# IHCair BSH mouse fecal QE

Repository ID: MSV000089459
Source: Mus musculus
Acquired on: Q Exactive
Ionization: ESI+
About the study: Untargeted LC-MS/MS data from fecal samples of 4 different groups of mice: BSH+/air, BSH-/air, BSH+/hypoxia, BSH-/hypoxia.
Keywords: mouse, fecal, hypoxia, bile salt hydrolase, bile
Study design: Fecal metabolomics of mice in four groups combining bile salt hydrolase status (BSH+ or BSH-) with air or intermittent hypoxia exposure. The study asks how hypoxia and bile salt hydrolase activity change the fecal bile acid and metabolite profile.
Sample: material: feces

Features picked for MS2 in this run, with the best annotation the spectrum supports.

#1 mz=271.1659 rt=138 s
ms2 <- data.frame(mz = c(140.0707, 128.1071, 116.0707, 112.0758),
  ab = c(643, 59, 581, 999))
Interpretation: C13H23N2O4+; most likely C13H22N2O4 as [M+H]+. No structure assigned. Likely class: Carboxylic acids and derivatives.
Peak formulas, by exact mass: 140.0707 = C7H10NO2+; 128.1071 = C7H14NO+; 116.0707 = C5H10NO2+; 112.0758 = C6H10NO+

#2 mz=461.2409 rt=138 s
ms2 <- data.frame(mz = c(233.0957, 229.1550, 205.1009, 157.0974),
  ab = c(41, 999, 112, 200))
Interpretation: C20H37N4O6S+; most likely C20H36N4O6S as [M+H]+. No structure assigned.
Possible structures for C20H36N4O6S [M+H]+ (probability): CCC(C)C(NC(=O)C1CCCN1C(=O)C(CCSC)NC(=O)C(N)C(C)O)C(=O)O (in silico) 0.13; CSCCC(NC(=O)C(N)C(C)O)C(=O)N1CCCC1C(=O)NC(CC(C)C)C(=O)O (in silico) 0.06; something else 0.81
Peak formulas, by exact mass: 229.1550 = C11H21N2O3+; 157.0974 = C7H13N2O2+

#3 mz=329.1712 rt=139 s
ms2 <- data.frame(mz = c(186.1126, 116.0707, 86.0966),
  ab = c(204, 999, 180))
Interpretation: C15H25N2O6+; most likely C15H24N2O6 as [M+H]+. No structure assigned. Likely class: Carboxylic acids and derivatives.
Possible structures for C15H24N2O6 [M+H]+ (probability): CCC(C)C(NC(=O)CCC(=O)O)C(=O)N1CCCC1C(=O)O (in silico) 0.16; CC(C)CC(NC(=O)CC(O)C=O)C(=O)N1CCCC1C(=O)O 0.05; something else 0.79
Peak formulas, by exact mass: 186.1126 = C9H16NO3+; 116.0707 = C5H10NO2+; 86.0966 = C5H12N+

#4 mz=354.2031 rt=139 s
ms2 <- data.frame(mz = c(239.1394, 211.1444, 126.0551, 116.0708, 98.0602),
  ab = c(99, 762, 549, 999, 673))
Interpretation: C17H28N3O5+; most likely C17H27N3O5 as [M+H]+. No structure assigned. Likely class: Carboxylic acids and derivatives.
Possible structures for C17H27N3O5 [M+H]+ (probability): CCC(C)C(NC(=O)C1CCCN1C=O)C(=O)N1CCCC1C(=O)O (in silico) 0.12; CC(C)CC(NC(=O)C1CCCN1C=O)C(=O)N1CCCC1C(=O)O (in silico) 0.06; something else 0.82
Peak formulas, by exact mass: 239.1394 = C12H19N2O3+; 211.1444 = C11H19N2O2+; 126.0551 = C6H8NO2+; 116.0708 = C5H10NO2+; 98.0602 = C5H8NO+

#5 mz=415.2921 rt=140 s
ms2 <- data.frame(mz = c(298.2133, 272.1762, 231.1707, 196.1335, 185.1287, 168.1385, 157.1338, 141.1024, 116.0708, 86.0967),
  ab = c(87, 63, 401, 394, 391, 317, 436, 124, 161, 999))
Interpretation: C20H39N4O5+; most likely C20H38N4O5 as [M+H]+. No structure assigned.
Peak formulas, by exact mass: 298.2133 = C15H28N3O3+; 231.1707 = C11H23N2O3+; 196.1335 = C11H18NO2+; 185.1287 = C9H17N2O2+; 168.1385 = C10H18NO+; 157.1338 = C8H17N2O+; 141.1024 = C7H13N2O+; 116.0708 = C5H10NO2+; 86.0967 = C5H12N+

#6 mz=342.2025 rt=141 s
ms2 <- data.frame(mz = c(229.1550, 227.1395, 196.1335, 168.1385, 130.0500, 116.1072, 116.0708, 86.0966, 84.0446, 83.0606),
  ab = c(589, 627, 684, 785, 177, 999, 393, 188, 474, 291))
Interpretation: C16H28N3O5+; most likely C16H27N3O5 as [M+H]+. No structure assigned.
Possible structures for C16H27N3O5 [M+H]+ (probability): CC(C)CCC(=O)NC(CCC(N)=O)C(=O)N1CCCC1C(=O)O (in silico) 0.13; something else 0.87
Peak formulas, by exact mass: 229.1550 = C11H21N2O3+; 227.1395 = C11H19N2O3+; 196.1335 = C11H18NO2+; 168.1385 = C10H18NO+; 130.0500 = C5H8NO3+; 116.1072 = C6H14NO+; 116.0708 = C5H10NO2+; 86.0966 = C5H12N+; 84.0446 = C4H6NO+; 83.0606 = C4H7N2+

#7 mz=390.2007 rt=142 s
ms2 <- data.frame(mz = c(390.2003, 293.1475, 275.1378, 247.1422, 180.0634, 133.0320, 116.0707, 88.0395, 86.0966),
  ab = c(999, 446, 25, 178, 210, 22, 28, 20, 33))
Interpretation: C18H29N3NaO5+; most likely C18H29N3O5 as [M+Na]+. No structure assigned. Likely class: Polypeptides.
Possible structures for C18H29N3O5 [M+Na]+ (probability): CCC(C)C(NC(=O)C1CCCN1C(C)=O)C(=O)N1CCCC1C(=O)O (in silico) 0.17; CC(=O)N1CCCC1C(=O)NC(CC(C)C)C(=O)N1CCCC1C(=O)O (in silico) 0.04; something else 0.79
Peak formulas, by exact mass: 390.2003 = C18H29N3NaO5+ precursor; 293.1475 = C13H22N2NaO4+ loss of C5H7NO; 275.1378 = C13H20N2NaO3+; 247.1422 = C12H20N2NaO2+; 180.0634 = C7H11NNaO3+; 116.0707 = C5H10NO2+; 88.0395 = C3H6NO2+; 86.0966 = C5H12N+

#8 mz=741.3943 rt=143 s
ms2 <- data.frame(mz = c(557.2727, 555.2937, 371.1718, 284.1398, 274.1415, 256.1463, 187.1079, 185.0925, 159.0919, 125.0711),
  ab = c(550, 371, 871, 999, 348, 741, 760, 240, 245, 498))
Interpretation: C36H53N8O9+; most likely C36H52N8O9 as [M+H]+. No structure assigned.
Possible structures for C36H52N8O9 [M+H]+ (probability): CCC(C)C(NC(=O)C(C)N)C(=O)N1CCCC1C(=O)NC(Cc1c[nH]c2ccccc12)C(=O)NC(CO)C(=O)N1CCCC1C(=O)NC(C)C(=O)O (in silico) 0.12; something else 0.88
Peak formulas, by exact mass: 284.1398 = C16H18N3O2+; 256.1463 = C17H20O2+•; 187.1079 = C8H15N2O3+; 185.0925 = C8H13N2O3+; 159.0919 = C10H11N2+; 125.0711 = C6H9N2O+

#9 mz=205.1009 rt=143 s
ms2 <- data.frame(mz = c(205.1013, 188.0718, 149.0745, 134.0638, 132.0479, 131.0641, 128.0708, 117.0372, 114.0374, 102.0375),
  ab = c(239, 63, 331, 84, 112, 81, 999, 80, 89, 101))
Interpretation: C8H17N2O2S+; most likely C8H16N2O2S as [M+H]+. No structure assigned. Likely class: Carboxylic acids and derivatives.
Possible structures for C8H16N2O2S [M+H]+ (probability): CCC(=O)NCCC(=O)NCCS (in silico) 0.10; something else 0.90
Peak formulas, by exact mass: 205.1013 = C8H17N2O2S+ precursor; 149.0745 = C5H13N2OS+ loss of C3H4O; 134.0638 = C5H12NOS+ loss of C3H5NO; 132.0479 = C5H10NOS+ loss of C3H7NO; 131.0641 = C5H11N2S+ loss of C3H6O2; 128.0708 = C6H10NO2+ loss of C2H7NS; 117.0372 = C5H9OS+ loss of C3H8N2O; 114.0374 = C5H8NS+ loss of C3H9NO2; 102.0375 = C4H8NS+

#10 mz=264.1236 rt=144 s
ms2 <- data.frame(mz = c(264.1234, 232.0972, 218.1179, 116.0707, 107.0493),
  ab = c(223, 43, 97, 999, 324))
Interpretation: C14H18NO4+; most likely C14H17NO4 as [M+H]+. No structure assigned. Likely class: Carboxylic acids and derivatives.
Possible structures for C14H17NO4 [M+H]+ (probability): O=C(O)C1CCCN1C(=O)CCc1ccc(O)cc1 (in silico) 0.21; something else 0.79
Peak formulas, by exact mass: 264.1234 = C14H18NO4+ precursor; 232.0972 = C13H14NO3+ loss of CH4O; 218.1179 = C13H16NO2+ loss of CH2O2; 116.0707 = C5H10NO2+; 107.0493 = C7H7O+

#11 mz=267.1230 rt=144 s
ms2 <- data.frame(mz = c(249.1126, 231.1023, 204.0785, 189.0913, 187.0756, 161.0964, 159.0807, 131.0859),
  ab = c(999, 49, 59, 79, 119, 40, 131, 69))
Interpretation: C14H19O5+; most likely C14H18O5 as [M+H]+. No structure assigned.
Peak formulas, by exact mass: 249.1126 = C14H17O4+ loss of H2O; 231.1023 = C14H15O3+ loss of 2 H2O; 189.0913 = C12H13O2+ loss of C2H6O3; 187.0756 = C12H11O2+ loss of C2H8O3; 161.0964 = C11H13O+; 159.0807 = C11H11O+; 131.0859 = C10H11+

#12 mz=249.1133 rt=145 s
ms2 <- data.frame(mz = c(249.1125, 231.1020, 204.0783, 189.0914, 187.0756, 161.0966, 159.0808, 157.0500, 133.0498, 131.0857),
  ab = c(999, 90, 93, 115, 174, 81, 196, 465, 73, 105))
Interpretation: Composition C14H17O4+; not identified further.
Peak formulas, by exact mass: 249.1125 = C14H17O4+ precursor; 231.1020 = C14H15O3+ loss of H2O; 204.0783 = C12H12O3+•; 189.0914 = C12H13O2+ loss of C2H4O2; 187.0756 = C12H11O2+ loss of C2H6O2; 161.0966 = C11H13O+ loss of C3H4O3; 159.0808 = C11H11O+ loss of C3H6O3; 157.0500 = C7H9O4+ loss of C7H8; 133.0498 = C5H9O4+; 131.0857 = C10H11+

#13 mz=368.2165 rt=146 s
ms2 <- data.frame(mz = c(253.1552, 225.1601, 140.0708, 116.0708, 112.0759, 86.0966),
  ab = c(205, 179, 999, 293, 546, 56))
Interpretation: C18H30N3O5+; most likely C18H29N3O5 as [M+H]+. No structure assigned. Likely class: Polypeptides.
Possible structures for C18H29N3O5 [M+H]+ (probability): CCC(C)C(NC(=O)C1CCCN1C(C)=O)C(=O)N1CCCC1C(=O)O (in silico) 0.16; CC(=O)N1CCCC1C(=O)NC(CC(C)C)C(=O)N1CCCC1C(=O)O (in silico) 0.09; something else 0.75
Peak formulas, by exact mass: 253.1552 = C13H21N2O3+; 225.1601 = C12H21N2O2+; 140.0708 = C7H10NO2+; 116.0708 = C5H10NO2+; 112.0759 = C6H10NO+; 86.0966 = C5H12N+

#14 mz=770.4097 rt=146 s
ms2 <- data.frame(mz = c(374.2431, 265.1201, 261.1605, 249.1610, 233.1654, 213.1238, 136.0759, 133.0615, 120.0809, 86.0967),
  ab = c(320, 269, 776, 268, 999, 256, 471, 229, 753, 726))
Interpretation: C38H56N7O10+; most likely C38H55N7O10 as [M+H]+. No structure assigned. Likely class: Carboxylic acids and derivatives.
Peak formulas, by exact mass: 265.1201 = C14H13N6+; 261.1605 = C15H21N2O2+; 249.1610 = C14H21N2O2+; 233.1654 = C14H21N2O+; 213.1238 = C10H17N2O3+; 136.0759 = C8H10NO+; 133.0615 = C4H9N2O3+; 120.0809 = C8H10N+; 86.0967 = C5H12N+

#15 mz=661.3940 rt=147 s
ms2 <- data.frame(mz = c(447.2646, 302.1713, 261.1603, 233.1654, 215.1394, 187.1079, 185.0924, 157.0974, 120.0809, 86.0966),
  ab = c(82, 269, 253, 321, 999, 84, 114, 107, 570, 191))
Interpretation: C33H53N6O8+; most likely C33H52N6O8 as [M+H]+. No structure assigned. Likely class: Polypeptides.
Possible structures for C33H52N6O8 [M+H]+ (probability): CC(C)CC(NC(=O)C(N)Cc1ccccc1)C(=O)NC(C(=O)NC(CO)C(=O)N1CCCC1C(=O)NC(C(=O)O)C(C)C)C(C)C (in silico) 0.09; CCC(C)C(NC(=O)C(N)Cc1ccccc1)C(=O)NC(C(=O)NC(CO)C(=O)N1CCCC1C(=O)NC(C(=O)O)C(C)C)C(C)C (in silico) 0.05; something else 0.86
Peak formulas, by exact mass: 302.1713 = C13H24N3O5+; 261.1603 = C15H21N2O2+; 233.1654 = C14H21N2O+; 215.1394 = C10H19N2O3+; 187.1079 = C8H15N2O3+; 185.0924 = C8H13N2O3+; 157.0974 = C7H13N2O2+; 120.0809 = C8H10N+; 86.0966 = C5H12N+

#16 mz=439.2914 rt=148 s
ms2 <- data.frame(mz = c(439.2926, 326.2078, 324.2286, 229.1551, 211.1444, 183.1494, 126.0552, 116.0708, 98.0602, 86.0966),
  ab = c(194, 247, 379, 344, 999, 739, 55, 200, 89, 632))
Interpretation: C22H39N4O5+; most likely C22H38N4O5 as [M+H]+. No structure assigned. Likely class: Polypeptides.
Possible structures for C22H38N4O5 [M+H]+ (probability): CC(C)CC(N)C(=O)N1CCCC1C(=O)NC(CC(C)C)C(=O)N1CCCC1C(=O)O (in silico) 0.07; CCC(C)C(N)C(=O)N1CCCC1C(=O)NC(CC(C)C)C(=O)N1CCCC1C(=O)O (in silico) 0.04; CCC(C)C(NC(=O)C1CCCN1C(=O)C(N)CC(C)C)C(=O)N1CCCC1C(=O)O (in silico) 0.03; something else 0.86
Peak formulas, by exact mass: 439.2926 = C22H39N4O5+ precursor; 326.2078 = C16H28N3O4+; 324.2286 = C17H30N3O3+; 229.1551 = C11H21N2O3+; 211.1444 = C11H19N2O2+; 183.1494 = C10H19N2O+; 126.0552 = C6H8NO2+; 116.0708 = C5H10NO2+; 98.0602 = C5H8NO+; 86.0966 = C5H12N+

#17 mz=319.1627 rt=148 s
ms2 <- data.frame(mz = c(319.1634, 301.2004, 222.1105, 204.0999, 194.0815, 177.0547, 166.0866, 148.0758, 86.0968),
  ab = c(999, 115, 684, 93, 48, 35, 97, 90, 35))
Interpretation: C15H24N2NaO4+; most likely C15H24N2O4 as [M+Na]+. No structure assigned.
Peak formulas, by exact mass: 319.1634 = C15H24N2NaO4+ precursor; 222.1105 = C10H17NNaO3+ loss of C5H7NO; 204.0999 = C10H15NNaO2+; 194.0815 = C10H12NO3+; 177.0547 = C10H9O3+; 166.0866 = C9H12NO2+; 148.0758 = C9H10NO+; 86.0968 = C5H12N+

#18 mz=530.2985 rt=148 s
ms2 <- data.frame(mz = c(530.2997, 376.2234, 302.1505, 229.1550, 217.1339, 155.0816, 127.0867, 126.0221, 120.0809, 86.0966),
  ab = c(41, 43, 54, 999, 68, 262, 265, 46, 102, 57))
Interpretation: C27H40N5O6+; most likely C27H39N5O6 as [M+H]+. No structure assigned.
Possible structures for C27H39N5O6 [M+H]+ (probability): CCC(C)C(NC(=O)C1CCCN1C(=O)C(Cc1ccccc1)NC(=O)C1CCCN1C(=O)CN)C(=O)O 0.49; CC(C)CC(NC(=O)C1CCCN1C(=O)C(Cc1ccccc1)NC(=O)C1CCCN1C(=O)CN)C(=O)O 0.21; something else 0.30
Peak formulas, by exact mass: 530.2997 = C27H40N5O6+ precursor; 376.2234 = C20H30N3O4+; 302.1505 = C16H20N3O3+; 229.1550 = C11H21N2O3+; 217.1339 = C13H17N2O+; 155.0816 = C7H11N2O2+; 127.0867 = C6H11N2O+; 120.0809 = C8H10N+; 86.0966 = C5H12N+

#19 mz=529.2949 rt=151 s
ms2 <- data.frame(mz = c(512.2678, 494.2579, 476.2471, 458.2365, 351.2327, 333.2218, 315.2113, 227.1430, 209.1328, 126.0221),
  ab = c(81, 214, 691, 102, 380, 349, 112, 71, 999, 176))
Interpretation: C26H45N2O7S+; most likely C26H41NO7S as [M+NH4]+. No structure assigned. Likely class: Steroids and steroid derivatives.
Possible structures for C26H41NO7S [M+NH4]+ (probability): CC(CCC(=O)NCCS(=O)(=O)O)C1CCC2C3C(=O)CC4CC(=O)CCC4(C)C3CC(O)C12C (in silico) 0.13; something else 0.87
Peak formulas, by exact mass: 512.2678 = C26H42NO7S+ loss of NH3; 494.2579 = C26H40NO6S+ loss of H2O + NH3; 476.2471 = C26H38NO5S+ loss of 2 H2O + NH3; 458.2365 = C26H36NO4S+ loss of H9NO3; 227.1430 = C16H19O+; 126.0221 = C2H8NO3S+

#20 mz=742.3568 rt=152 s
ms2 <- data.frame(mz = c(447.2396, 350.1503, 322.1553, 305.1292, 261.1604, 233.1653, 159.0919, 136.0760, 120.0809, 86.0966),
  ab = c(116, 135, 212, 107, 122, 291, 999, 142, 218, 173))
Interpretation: C39H48N7O8+; most likely C39H47N7O8 as [M+H]+. No structure assigned.
Peak formulas, by exact mass: 350.1503 = C20H20N3O3+; 322.1553 = C19H20N3O2+; 305.1292 = C19H17N2O2+; 261.1604 = C15H21N2O2+; 233.1653 = C14H21N2O+; 159.0919 = C10H11N2+; 136.0760 = C8H10NO+; 120.0809 = C8H10N+; 86.0966 = C5H12N+

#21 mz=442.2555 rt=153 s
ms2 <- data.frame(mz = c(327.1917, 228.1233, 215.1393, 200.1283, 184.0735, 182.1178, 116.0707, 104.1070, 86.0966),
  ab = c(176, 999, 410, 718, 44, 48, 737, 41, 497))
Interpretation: C21H36N3O7+; most likely C21H35N3O7 as [M+H]+. No structure assigned. Likely class: Carboxylic acids and derivatives.
Possible structures for C21H35N3O7 [M+H]+ (probability): CC(C)CC(NC(=O)CCCC(=O)O)C(=O)NC(C(=O)N1CCCC1C(=O)O)C(C)C (in silico) 0.07; CCC(C)C(NC(=O)CCCC(=O)O)C(=O)NC(C(=O)N1CCCC1C(=O)O)C(C)C (in silico) 0.04; COC(=O)CCC(=O)NC(CC(C)C)C(=O)NC(C(=O)N1CCCC1C(=O)O)C(C)C 0.04; something else 0.85
Peak formulas, by exact mass: 327.1917 = C16H27N2O5+; 228.1233 = C11H18NO4+; 215.1393 = C10H19N2O3+; 200.1283 = C10H18NO3+; 182.1178 = C10H16NO2+; 116.0707 = C5H10NO2+; 104.1070 = C5H14NO+; 86.0966 = C5H12N+

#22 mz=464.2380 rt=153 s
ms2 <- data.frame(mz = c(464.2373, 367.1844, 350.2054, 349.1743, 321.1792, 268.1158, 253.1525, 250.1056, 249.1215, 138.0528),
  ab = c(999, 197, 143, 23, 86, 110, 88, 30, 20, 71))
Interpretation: C21H35N3NaO7+; most likely C21H35N3O7 as [M+Na]+. No structure assigned. Likely class: Carboxylic acids and derivatives.
Possible structures for C21H35N3O7 [M+Na]+ (probability): CC(C)CC(NC(=O)CCCC(=O)O)C(=O)NC(C(=O)N1CCCC1C(=O)O)C(C)C (in silico) 0.17; COC(=O)CCC(=O)NC(CC(C)C)C(=O)NC(C(=O)N1CCCC1C(=O)O)C(C)C 0.04; CCC(C)C(NC(=O)CCCC(=O)O)C(=O)NC(C(=O)N1CCCC1C(=O)O)C(C)C (in silico) 0.03; something else 0.76
Peak formulas, by exact mass: 464.2373 = C21H35N3NaO7+ precursor; 367.1844 = C16H28N2NaO6+ loss of C5H7NO; 350.2054 = C16H29N3NaO4+; 349.1743 = C16H26N2NaO5+; 321.1792 = C15H26N2NaO4+; 268.1158 = C11H19NNaO5+; 253.1525 = C11H22N2NaO3+; 250.1056 = C11H17NNaO4+; 249.1215 = C11H18N2NaO3+; 138.0528 = C5H9NNaO2+

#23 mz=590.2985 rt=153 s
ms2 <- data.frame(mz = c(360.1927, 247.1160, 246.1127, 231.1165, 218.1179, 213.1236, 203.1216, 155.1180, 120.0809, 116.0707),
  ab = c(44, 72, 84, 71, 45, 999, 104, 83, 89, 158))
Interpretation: C29H44N5O6S+; most likely C29H43N5O6S as [M+H]+. No structure assigned.
Possible structures for C29H43N5O6S [M+H]+ (probability): CSCCC(NC(=O)C(N)C(C)C)C(=O)NC(Cc1ccccc1)C(=O)N1CCCC1C(=O)N1CCCC1C(=O)O (in silico) 0.20; something else 0.80
Peak formulas, by exact mass: 247.1160 = C15H19OS+; 246.1127 = C14H16NO3+; 218.1179 = C13H16NO2+; 213.1236 = C10H17N2O3+; 203.1216 = C9H19N2OS+; 155.1180 = C8H15N2O+; 120.0809 = C8H10N+; 116.0707 = C5H10NO2+

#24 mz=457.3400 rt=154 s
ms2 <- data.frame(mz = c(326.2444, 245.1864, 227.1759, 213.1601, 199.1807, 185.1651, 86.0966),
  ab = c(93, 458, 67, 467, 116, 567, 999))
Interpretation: C23H45N4O5+; most likely C23H44N4O5 as [M+H]+. No structure assigned.
Peak formulas, by exact mass: 326.2444 = C17H32N3O3+; 245.1864 = C12H25N2O3+; 227.1759 = C12H23N2O2+; 213.1601 = C11H21N2O2+; 199.1807 = C11H23N2O+; 185.1651 = C10H21N2O+; 86.0966 = C5H12N+

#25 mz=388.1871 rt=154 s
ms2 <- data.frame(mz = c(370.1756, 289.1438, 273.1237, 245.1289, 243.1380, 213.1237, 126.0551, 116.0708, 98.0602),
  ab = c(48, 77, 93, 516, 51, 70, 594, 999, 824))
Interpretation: C20H26N3O5+; most likely C20H25N3O5 as [M+H]+. No structure assigned. Likely class: Carboxylic acids and derivatives.
Possible structures for C20H25N3O5 [M+H]+ (probability): O=CN1CCCC1C(=O)NC(Cc1ccccc1)C(=O)N1CCCC1C(=O)O (in silico) 0.20; O=C1CCN(C(=O)NC(Cc2ccccc2)C(=O)N2CCCC2C(=O)O)CC1 0.03; something else 0.77
Peak formulas, by exact mass: 370.1756 = C20H24N3O4+ loss of H2O; 289.1438 = C17H21O4+ loss of C3H5N3O; 273.1237 = C15H17N2O3+; 245.1289 = C14H17N2O2+; 243.1380 = C16H19O2+; 213.1237 = C10H17N2O3+; 126.0551 = C6H8NO2+; 116.0708 = C5H10NO2+; 98.0602 = C5H8NO+

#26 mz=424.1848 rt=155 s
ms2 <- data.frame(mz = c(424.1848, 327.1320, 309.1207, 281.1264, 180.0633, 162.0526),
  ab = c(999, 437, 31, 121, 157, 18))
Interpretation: C21H27N3NaO5+; most likely C21H27N3O5 as [M+Na]+. No structure assigned.
Possible structures for C21H27N3O5 [M+Na]+ (probability): CC(=O)N1CCCC1C(=O)NC(Cc1ccccc1)C(=O)N1CCCC1C(=O)O (in silico) 0.21; something else 0.79
Peak formulas, by exact mass: 424.1848 = C21H27N3NaO5+ precursor; 327.1320 = C16H20N2NaO4+ loss of C5H7NO; 309.1207 = C16H18N2NaO3+; 281.1264 = C15H18N2NaO2+; 180.0633 = C7H11NNaO3+; 162.0526 = C7H9NNaO2+

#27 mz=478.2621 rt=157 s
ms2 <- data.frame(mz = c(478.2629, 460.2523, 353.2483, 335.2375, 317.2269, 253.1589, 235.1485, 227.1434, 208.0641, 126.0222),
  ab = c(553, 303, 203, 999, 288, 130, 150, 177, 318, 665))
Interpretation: Composition C26H40NO5S+; not identified further. Likely class: Steroids and steroid derivatives.
Peak formulas, by exact mass: 478.2629 = C26H40NO5S+ precursor; 460.2523 = C26H38NO4S+ loss of H2O; 353.2483 = C24H33O2+; 335.2375 = C24H31O+; 317.2269 = C24H29+; 253.1589 = C18H21O+; 235.1485 = C18H19+; 227.1434 = C16H19O+; 208.0641 = C7H14NO4S+; 126.0222 = C2H8NO3S+

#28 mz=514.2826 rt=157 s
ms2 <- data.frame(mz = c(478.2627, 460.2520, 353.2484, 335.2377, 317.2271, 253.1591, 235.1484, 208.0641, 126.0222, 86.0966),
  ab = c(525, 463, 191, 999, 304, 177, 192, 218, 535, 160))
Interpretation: Composition C26H44NO7S+; not identified further. Likely class: Steroids and steroid derivatives.
Peak formulas, by exact mass: 478.2627 = C26H40NO5S+ loss of 2 H2O; 460.2520 = C26H38NO4S+ loss of 3 H2O; 353.2484 = C24H33O2+; 335.2377 = C24H31O+; 317.2271 = C24H29+; 253.1591 = C18H21O+; 235.1484 = C18H19+; 208.0641 = C7H14NO4S+; 126.0222 = C2H8NO3S+; 86.0966 = C5H12N+

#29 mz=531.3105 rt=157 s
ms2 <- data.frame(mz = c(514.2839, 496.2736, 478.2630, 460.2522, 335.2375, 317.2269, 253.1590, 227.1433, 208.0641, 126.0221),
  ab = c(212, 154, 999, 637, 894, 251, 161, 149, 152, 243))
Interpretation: C26H47N2O7S+; most likely C26H43NO7S as [M+NH4]+. No structure assigned. Likely class: Steroids and steroid derivatives.
Possible structures for C26H43NO7S [M+NH4]+ (probability): 7-oxo-taurodeoxycholate, CC(CCC(=O)NCCS(=O)(=O)O)C1CCC2C3C(=O)CC4CC(O)CCC4(C)C3CC(O)C12C 0.44; something else 0.56
Peak formulas, by exact mass: 514.2839 = C26H44NO7S+ loss of NH3; 496.2736 = C26H42NO6S+ loss of H2O + NH3; 478.2630 = C26H40NO5S+ loss of 2 H2O + NH3; 460.2522 = C26H38NO4S+ loss of H9NO3; 227.1433 = C16H19O+; 208.0641 = C7H14NO4S+; 126.0221 = C2H8NO3S+

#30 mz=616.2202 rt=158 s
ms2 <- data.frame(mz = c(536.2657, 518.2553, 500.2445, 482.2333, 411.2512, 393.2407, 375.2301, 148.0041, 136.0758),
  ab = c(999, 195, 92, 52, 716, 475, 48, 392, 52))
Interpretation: C26H43NNaO10S2+; most likely C26H43NO10S2 as [M+Na]+. No structure assigned. Likely class: Steroids and steroid derivatives.
Possible structures for C26H43NO10S2 [M+Na]+ (probability): CC(CCC(=O)NCCS(=O)(=O)O)C1CCC2C3C(=O)CC4CC(OS(=O)(=O)O)CCC4(C)C3CC(O)C12C (in silico) 0.07; CC(CCC(=O)NCCS(=O)(=O)O)C1CCC2C3C(OS(=O)(=O)O)CC4CC(=O)CCC4(C)C3CC(O)C12C (in silico) 0.04; something else 0.89
Peak formulas, by exact mass: 536.2657 = C26H43NNaO7S+ loss of SO3; 518.2553 = C26H41NNaO6S+ loss of H2O4S; 411.2512 = C24H36NaO4+; 136.0758 = C8H10NO+

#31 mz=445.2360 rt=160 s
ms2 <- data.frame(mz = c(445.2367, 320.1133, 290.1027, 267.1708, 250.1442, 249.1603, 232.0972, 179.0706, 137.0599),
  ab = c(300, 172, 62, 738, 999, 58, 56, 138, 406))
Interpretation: C24H33N2O6+; most likely C24H32N2O6 as [M+H]+. No structure assigned. Likely class: Phenols.
Possible structures for C24H32N2O6 [M+H]+ (probability): JBIR-94, COc1cc(CCC(=O)NCCCCNC(=O)CCc2ccc(O)c(OC)c2)ccc1O 0.50; COc1ccc(CCC(=O)NCCCCNC(=O)CCc2ccc(OC)c(O)c2)cc1O (in silico) 0.05; something else 0.45
Peak formulas, by exact mass: 445.2367 = C24H33N2O6+ precursor; 320.1133 = C16H18NO6+; 290.1027 = C15H16NO5+; 267.1708 = C14H23N2O3+; 250.1442 = C14H20NO3+; 249.1603 = C14H21N2O2+; 232.0972 = C13H14NO3+; 179.0706 = C10H11O3+; 137.0599 = C8H9O2+

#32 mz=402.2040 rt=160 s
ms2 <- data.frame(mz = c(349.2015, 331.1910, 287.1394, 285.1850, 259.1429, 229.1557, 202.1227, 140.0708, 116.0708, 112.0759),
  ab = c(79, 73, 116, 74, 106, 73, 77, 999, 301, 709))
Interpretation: C21H28N3O5+; most likely C21H27N3O5 as [M+H]+. No structure assigned.
Possible structures for C21H27N3O5 [M+H]+ (probability): CC(=O)N1CCCC1C(=O)NC(Cc1ccccc1)C(=O)N1CCCC1C(=O)O (in silico) 0.22; something else 0.78
Peak formulas, by exact mass: 331.1910 = C20H27O4+ loss of CHN3O; 287.1394 = C16H19N2O3+; 285.1850 = C19H25O2+; 229.1557 = C11H21N2O3+; 202.1227 = C13H16NO+; 140.0708 = C7H10NO2+; 116.0708 = C5H10NO2+; 112.0759 = C6H10NO+

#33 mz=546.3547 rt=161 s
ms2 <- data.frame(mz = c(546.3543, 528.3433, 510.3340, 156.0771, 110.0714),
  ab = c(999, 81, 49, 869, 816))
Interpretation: C30H48N3O6+; most likely C30H47N3O6 as [M+H]+. No structure assigned. Likely class: Steroids and steroid derivatives.
Possible structures for C30H47N3O6 [M+H]+ (probability): His-CA, CC(CCC(=O)NC(Cc1cnc[nH]1)C(=O)O)C1CCC2C3C(O)CC4CC(O)CCC4(C)C3CC(O)C12C 0.14; His-bMCA, CC(CCC(=O)NC(Cc1cnc[nH]1)C(=O)O)C1CCC2C3C(O)C(O)C4CC(O)CCC4(C)C3CCC12C (in silico) 0.08; something else 0.78
Peak formulas, by exact mass: 546.3543 = C30H48N3O6+ precursor; 528.3433 = C30H46N3O5+ loss of H2O; 510.3340 = C30H44N3O4+ loss of 2 H2O; 156.0771 = C6H10N3O2+; 110.0714 = C5H8N3+

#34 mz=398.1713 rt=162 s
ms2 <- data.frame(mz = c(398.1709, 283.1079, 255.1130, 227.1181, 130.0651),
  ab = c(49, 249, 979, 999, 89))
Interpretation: C21H24N3O5+; most likely C21H23N3O5 as [M+H]+. No structure assigned.
Peak formulas, by exact mass: 398.1709 = C21H24N3O5+ precursor; 283.1079 = C16H15N2O3+; 255.1130 = C15H15N2O2+; 227.1181 = C14H15N2O+; 130.0651 = C9H8N+

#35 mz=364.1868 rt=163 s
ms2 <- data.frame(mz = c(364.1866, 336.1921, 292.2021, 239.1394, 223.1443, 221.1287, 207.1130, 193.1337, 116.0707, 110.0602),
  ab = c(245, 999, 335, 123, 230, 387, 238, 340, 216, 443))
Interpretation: Composition C18H26N3O5+; not identified further.
Peak formulas, by exact mass: 364.1866 = C18H26N3O5+ precursor; 336.1921 = C17H26N3O4+ loss of CO; 292.2021 = C16H26N3O2+ loss of C2O3; 239.1394 = C12H19N2O3+; 223.1443 = C12H19N2O2+; 221.1287 = C12H17N2O2+; 207.1130 = C11H15N2O2+; 193.1337 = C11H17N2O+; 116.0707 = C5H10NO2+; 110.0602 = C6H8NO+

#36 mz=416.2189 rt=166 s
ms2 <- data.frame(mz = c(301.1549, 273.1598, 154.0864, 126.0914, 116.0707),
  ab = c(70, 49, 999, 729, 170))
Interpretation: C22H30N3O5+; most likely C22H29N3O5 as [M+H]+. No structure assigned.
Peak formulas, by exact mass: 301.1549 = C17H21N2O3+; 273.1598 = C16H21N2O2+; 154.0864 = C8H12NO2+; 126.0914 = C7H12NO+; 116.0707 = C5H10NO2+

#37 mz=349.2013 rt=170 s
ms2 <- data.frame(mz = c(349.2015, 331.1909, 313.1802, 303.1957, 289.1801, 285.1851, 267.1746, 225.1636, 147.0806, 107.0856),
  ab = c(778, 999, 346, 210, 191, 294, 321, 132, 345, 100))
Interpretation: Composition C20H29O5+; not identified further.
Peak formulas, by exact mass: 349.2015 = C20H29O5+ precursor; 331.1909 = C20H27O4+ loss of H2O; 313.1802 = C20H25O3+ loss of 2 H2O; 303.1957 = C19H27O3+ loss of CH2O2; 289.1801 = C18H25O3+ loss of C2H4O2; 285.1851 = C19H25O2+ loss of CH2O2 + H2O; 267.1746 = C19H23O+ loss of CH6O4; 225.1636 = C17H21+; 147.0806 = C10H11O+; 107.0856 = C8H11+

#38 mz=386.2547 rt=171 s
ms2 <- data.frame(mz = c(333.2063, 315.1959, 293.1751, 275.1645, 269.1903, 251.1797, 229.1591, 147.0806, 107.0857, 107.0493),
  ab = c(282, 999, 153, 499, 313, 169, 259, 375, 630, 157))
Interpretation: C20H36NO6+; most likely C20H32O6 as [M+NH4]+. No structure assigned. Likely class: Prenol lipids.
Peak formulas, by exact mass: 333.2063 = C20H29O4+ loss of 2 H2O + NH3; 315.1959 = C20H27O3+ loss of H9NO3; 293.1751 = C17H25O4+ loss of C3H11NO2; 275.1645 = C17H23O3+; 269.1903 = C19H25O+; 251.1797 = C19H23+; 147.0806 = C10H11O+; 107.0857 = C8H11+; 107.0493 = C7H7O+
